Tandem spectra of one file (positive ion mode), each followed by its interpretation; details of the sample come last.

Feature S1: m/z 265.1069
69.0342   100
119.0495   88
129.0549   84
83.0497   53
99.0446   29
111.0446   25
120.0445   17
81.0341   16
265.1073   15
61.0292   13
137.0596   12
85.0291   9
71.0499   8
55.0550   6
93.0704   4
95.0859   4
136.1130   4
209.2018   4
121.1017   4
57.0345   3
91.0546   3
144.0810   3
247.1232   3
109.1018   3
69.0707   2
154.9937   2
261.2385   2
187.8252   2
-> Ion formula C14H17O5+; adduct and structure open. Confidence 1.00. RT = 12.8 min.
Assigned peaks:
- 55.0550: C4H7+
- 61.0292: C2H5O2+
- 69.0342: C4H5O+
- 71.0499: C4H7O+
- 81.0341: C5H5O+
- 83.0497: C5H7O+
- 85.0291: C4H5O2+
- 93.0704: C7H9+
- 95.0859: C7H11+
- 99.0446: C5H7O2+
- 111.0446: C6H7O2+
- 119.0495: C8H7O+
- 129.0549: C6H9O3+
- 137.0596: C8H9O2+
- 265.1073: C14H17O5+ precursor

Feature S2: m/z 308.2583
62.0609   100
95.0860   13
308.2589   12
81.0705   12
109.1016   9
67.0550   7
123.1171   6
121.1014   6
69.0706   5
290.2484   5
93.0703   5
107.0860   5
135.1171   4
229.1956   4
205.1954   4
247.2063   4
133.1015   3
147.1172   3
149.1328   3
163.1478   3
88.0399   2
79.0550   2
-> Lipid: NAE 17:3 (C19H33NO2, [M+H]+). The chain is known only by its carbons and double bonds. RT = 12.8 min.
Assigned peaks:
- 62.0609: C2H8NO+
- 67.0550: C5H7+
- 69.0706: C5H9+
- 81.0705: C6H9+
- 93.0703: C7H9+
- 95.0860: C7H11+
- 107.0860: C8H11+
- 109.1016: C8H13+
- 121.1014: C9H13+
- 123.1171: C9H15+
- 135.1171: C10H15+
- 229.1956: C17H25+ loss of C2H9NO2
- 290.2484: C19H32NO+ loss of H2O
- 308.2589: C19H34NO2+ precursor

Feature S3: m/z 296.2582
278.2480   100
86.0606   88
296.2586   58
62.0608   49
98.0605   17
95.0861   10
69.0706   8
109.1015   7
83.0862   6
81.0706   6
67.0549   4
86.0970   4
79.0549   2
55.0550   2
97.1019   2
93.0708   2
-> Level 3: NAE 16:2 | C18H33NO2 | [M+H]+. RT = 12.8 min.
Assigned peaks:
- 62.0608: C2H8NO+
- 67.0549: C5H7+
- 69.0706: C5H9+
- 81.0706: C6H9+
- 83.0862: C6H11+
- 86.0606: C4H8NO+
- 95.0861: C7H11+
- 98.0605: C5H8NO+
- 109.1015: C8H13+
- 296.2586: C18H34NO2+ precursor

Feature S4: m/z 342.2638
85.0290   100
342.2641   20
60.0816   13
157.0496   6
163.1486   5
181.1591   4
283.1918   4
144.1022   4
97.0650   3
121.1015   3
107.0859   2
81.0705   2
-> acylcarnitine; CAR 12:1; C19H35NO4; [M+H]+. RT = 12.8 min.
Assigned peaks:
- 60.0816: C3H10N+
- 85.0290: C4H5O2+
- 157.0496: C7H9O4+
- 163.1486: C12H19+
- 181.1591: C12H21O+
- 283.1918: C16H27O4+ loss of C3H9N
- 342.2641: C19H36NO4+ precursor

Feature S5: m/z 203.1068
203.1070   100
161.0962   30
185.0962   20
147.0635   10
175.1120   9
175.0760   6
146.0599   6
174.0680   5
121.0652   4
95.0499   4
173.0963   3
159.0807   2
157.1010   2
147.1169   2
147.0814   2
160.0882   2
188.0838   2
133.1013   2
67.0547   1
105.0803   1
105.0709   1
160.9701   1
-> Ion formula C13H15O2+; adduct and structure open. Confidence 0.97. RT = 12.8 min.
Assigned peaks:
- 67.0547: C5H7+
- 95.0499: C6H7O+
- 121.0652: C8H9O+ loss of C5H6O
- 133.1013: C10H13+ loss of C3H2O2
- 147.0814: C10H11O+ loss of C3H4O
- 147.1169: C11H15+ loss of C2O2
- 157.1010: C12H13+ loss of CH2O2
- 159.0807: C11H11O+ loss of C2H4O
- 161.0962: C11H13O+ loss of C2H2O
- 173.0963: C12H13O+ loss of CH2O
- 174.0680: C11H10O2+•
- 175.0760: C11H11O2+ loss of C2H4
- 175.1120: C12H15O+ loss of CO
- 185.0962: C13H13O+ loss of H2O
- 203.1070: C13H15O2+ precursor

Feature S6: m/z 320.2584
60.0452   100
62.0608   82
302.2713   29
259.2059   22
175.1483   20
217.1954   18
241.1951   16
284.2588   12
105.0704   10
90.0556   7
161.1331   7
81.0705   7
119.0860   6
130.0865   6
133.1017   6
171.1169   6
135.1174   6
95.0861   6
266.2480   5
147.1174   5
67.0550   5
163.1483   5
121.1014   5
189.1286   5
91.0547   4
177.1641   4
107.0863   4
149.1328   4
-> [M+H]+ of NAE 18:4, C20H33NO2 (rule-based lipid annotation). RT = 12.9 min.
Assigned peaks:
- 60.0452: C2H6NO+
- 62.0608: C2H8NO+
- 67.0550: C5H7+
- 81.0705: C6H9+
- 90.0556: C3H8NO2+
- 91.0547: C7H7+
- 95.0861: C7H11+
- 105.0704: C8H9+
- 119.0860: C9H11+
- 121.1014: C9H13+
- 130.0865: C6H12NO2+
- 133.1017: C10H13+
- 135.1174: C10H15+
- 147.1174: C11H15+
- 161.1331: C12H17+
- 163.1483: C12H19+
- 171.1169: C13H15+
- 175.1483: C13H19+
- 189.1286: C13H17O+
- 217.1954: C16H25+
- 259.2059: C18H27O+ loss of C2H7NO
- 266.2480: C17H32NO+ loss of C3H2O

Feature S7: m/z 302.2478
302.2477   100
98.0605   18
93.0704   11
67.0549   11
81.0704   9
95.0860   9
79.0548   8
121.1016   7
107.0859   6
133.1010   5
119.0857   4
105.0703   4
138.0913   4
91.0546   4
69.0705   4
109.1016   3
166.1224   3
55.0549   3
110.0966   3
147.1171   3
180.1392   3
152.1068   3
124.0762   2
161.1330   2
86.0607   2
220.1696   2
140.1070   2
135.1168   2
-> Ion formula C20H32NO+; adduct and structure open. Confidence 0.98. RT = 12.9 min.
Assigned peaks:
- 55.0549: C4H7+
- 67.0549: C5H7+
- 69.0705: C5H9+
- 79.0548: C6H7+
- 81.0704: C6H9+
- 86.0607: C4H8NO+
- 91.0546: C7H7+
- 93.0704: C7H9+
- 95.0860: C7H11+
- 98.0605: C5H8NO+
- 105.0703: C8H9+
- 107.0859: C8H11+
- 109.1016: C8H13+
- 110.0966: C7H12N+
- 119.0857: C9H11+
- 121.1016: C9H13+
- 124.0762: C7H10NO+
- 133.1010: C10H13+
- 135.1168: C10H15+
- 138.0913: C8H12NO+
- 140.1070: C8H14NO+
- 147.1171: C11H15+
- 152.1068: C9H14NO+
- 161.1330: C12H17+
- 166.1224: C10H16NO+
- 180.1392: C11H18NO+
- 220.1696: C14H22NO+ loss of C6H10
- 302.2477: C20H32NO+ precursor

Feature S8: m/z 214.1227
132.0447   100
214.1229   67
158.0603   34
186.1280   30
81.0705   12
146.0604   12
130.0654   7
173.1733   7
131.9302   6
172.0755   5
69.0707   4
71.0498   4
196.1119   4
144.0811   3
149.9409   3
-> Ion formula C14H16NO+; adduct and structure open. Confidence 1.00. RT = 12.9 min.
Chance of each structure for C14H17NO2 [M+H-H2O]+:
- 3-cyclohexyl-3-hydroxy-1H-indol-2-one, O=C1Nc2ccccc2C1(O)C1CCCCC1, p=0.07
- CC(C)=CCCC1(O)C(=O)Nc2ccccc21 (in silico), p=0.03
- none of these, p=0.90
Assigned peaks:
- 69.0707: C5H9+
- 71.0498: C4H7O+
- 81.0705: C6H9+
- 130.0654: C9H8N+ loss of C5H8O
- 132.0447: C8H6NO+ loss of C6H10
- 146.0604: C9H8NO+ loss of C5H8
- 158.0603: C10H8NO+ loss of C4H8
- 172.0755: C11H10NO+ loss of C3H6
- 186.1280: C13H16N+ loss of CO
- 214.1229: C14H16NO+ precursor

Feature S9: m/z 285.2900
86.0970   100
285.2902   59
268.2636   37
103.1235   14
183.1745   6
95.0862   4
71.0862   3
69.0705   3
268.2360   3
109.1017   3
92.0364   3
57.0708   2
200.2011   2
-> Ion C17H37N2O+, likely [M+H]+ of C17H36N2O; structure open. Class: Fatty Acyls. Confidence 0.99. RT = 12.9 min.
Chance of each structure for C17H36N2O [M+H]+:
- N-(5-aminopentyl)dodecanamide, CCCCCCCCCCCC(=O)NCCCCCN (in silico), p=0.09
- 7-amino-N-decylheptanamide, CCCCCCCCCCNC(=O)CCCCCCN, p=0.05
- N-(6-aminohexyl)undecanamide, CCCCCCCCCCC(=O)NCCCCCCN, p=0.03
- none of these, p=0.83
Assigned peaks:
- 86.0970: C5H12N+
- 103.1235: C5H15N2+
- 183.1745: C12H23O+
- 285.2902: C17H37N2O+ precursor

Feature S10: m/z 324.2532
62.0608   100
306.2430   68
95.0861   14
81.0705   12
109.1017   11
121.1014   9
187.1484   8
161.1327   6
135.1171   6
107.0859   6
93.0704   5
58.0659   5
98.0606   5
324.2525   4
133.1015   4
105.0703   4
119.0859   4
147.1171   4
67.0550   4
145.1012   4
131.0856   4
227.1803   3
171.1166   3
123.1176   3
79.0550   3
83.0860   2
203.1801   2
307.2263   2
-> Ion formula C19H34NO3+; adduct and structure open. Confidence 0.99. RT = 13.0 min.
Assigned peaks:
- 58.0659: C3H8N+
- 62.0608: C2H8NO+
- 81.0705: C6H9+
- 93.0704: C7H9+
- 95.0861: C7H11+
- 98.0606: C5H8NO+
- 105.0703: C8H9+
- 107.0859: C8H11+
- 109.1017: C8H13+
- 119.0859: C9H11+
- 121.1014: C9H13+
- 133.1015: C10H13+
- 135.1171: C10H15+
- 147.1171: C11H15+
- 161.1327: C12H17+
- 324.2525: C19H34NO3+ precursor

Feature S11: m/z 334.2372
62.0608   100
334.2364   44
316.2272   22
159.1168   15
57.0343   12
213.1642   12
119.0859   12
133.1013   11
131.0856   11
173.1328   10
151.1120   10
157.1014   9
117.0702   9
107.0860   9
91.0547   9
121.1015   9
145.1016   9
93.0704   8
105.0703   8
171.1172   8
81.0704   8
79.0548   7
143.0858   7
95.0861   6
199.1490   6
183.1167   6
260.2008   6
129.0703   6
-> Ion formula C20H32NO3+; adduct and structure open. Confidence 0.93. RT = 13.0 min.
Assigned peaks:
- 57.0343: C3H5O+
- 62.0608: C2H8NO+
- 79.0548: C6H7+
- 81.0704: C6H9+
- 91.0547: C7H7+
- 93.0704: C7H9+
- 95.0861: C7H11+
- 105.0703: C8H9+
- 107.0860: C8H11+
- 117.0702: C9H9+
- 119.0859: C9H11+
- 121.1015: C9H13+
- 129.0703: C10H9+
- 131.0856: C10H11+
- 133.1013: C10H13+
- 143.0858: C11H11+
- 145.1016: C11H13+
- 151.1120: C10H15O+
- 157.1014: C12H13+
- 159.1168: C12H15+
- 171.1172: C13H15+
- 173.1328: C13H17+
- 183.1167: C14H15+
- 199.1490: C15H19+
- 213.1642: C16H21+
- 334.2364: C20H32NO3+ precursor

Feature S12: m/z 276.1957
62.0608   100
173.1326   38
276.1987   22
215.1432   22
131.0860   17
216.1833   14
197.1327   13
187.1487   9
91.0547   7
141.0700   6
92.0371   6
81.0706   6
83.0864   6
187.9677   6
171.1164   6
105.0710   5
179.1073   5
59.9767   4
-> Ion formula C17H26NO2+; adduct and structure open. Confidence 0.97. RT = 13.0 min.
Assigned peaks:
- 62.0608: C2H8NO+
- 81.0706: C6H9+
- 83.0864: C6H11+
- 91.0547: C7H7+
- 105.0710: C8H9+
- 131.0860: C10H11+
- 141.0700: C11H9+
- 173.1326: C13H17+
- 179.1073: C11H15O2+ loss of C6H11N
- 187.1487: C14H19+ loss of C3H7NO2
- 197.1327: C15H17+ loss of C2H9NO2
- 215.1432: C15H19O+ loss of C2H7NO
- 276.1987: C17H26NO2+ precursor

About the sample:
Organism: Caenorhabditis elegans
MS platform: Q Exactive HF
Preparation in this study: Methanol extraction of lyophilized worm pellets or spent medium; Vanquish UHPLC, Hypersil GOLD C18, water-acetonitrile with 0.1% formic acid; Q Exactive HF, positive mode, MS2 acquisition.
Study design: Comparative metabolomics of C. elegans mutants lacking lysosome-related organelles (glo-1) or carboxylesterases (cest genes) against wild type, to find which modular ascarosides and glucosides depend on them. Worm body (endo) and spent medium (exo) extracts were analysed.
Sample metadata: genotype: glo-1 null mutant; method: MS2 acquisition: top5; material: spent medium (exo-metabolome)
Study: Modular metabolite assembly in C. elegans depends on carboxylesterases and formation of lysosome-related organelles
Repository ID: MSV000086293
